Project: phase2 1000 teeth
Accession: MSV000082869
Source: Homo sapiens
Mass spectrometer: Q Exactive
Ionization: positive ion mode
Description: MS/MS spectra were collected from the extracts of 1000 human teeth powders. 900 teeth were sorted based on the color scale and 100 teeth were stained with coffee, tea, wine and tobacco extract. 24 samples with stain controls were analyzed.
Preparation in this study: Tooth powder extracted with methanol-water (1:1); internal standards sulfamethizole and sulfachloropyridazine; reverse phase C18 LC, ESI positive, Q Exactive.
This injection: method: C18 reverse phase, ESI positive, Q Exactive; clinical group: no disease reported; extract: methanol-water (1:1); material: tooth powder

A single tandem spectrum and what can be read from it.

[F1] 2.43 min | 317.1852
pico 86.0964 intens. 18 "C5H12N+"
pico 120.0810 intens. 10 "C8H10N+"
pico 129.0542 intens. 11 "C6H9O3+"
pico 135.0806 intens. 18 "C9H11O+"
pico 136.0837 intens. 23
pico 147.0646 intens. 9
pico 165.0751 intens. 12
pico 248.1268 intens. 18 "C14H18NO3+ loss of C4H7N"
pico 300.1581 intens. 31 "C18H22NO3+ loss of NH3"
pico 317.1866 intens. 100 "C18H25N2O3+ precursor"
Result: Likely formula C18H24N2O3 ([M+H]+, ion C18H25N2O3+).
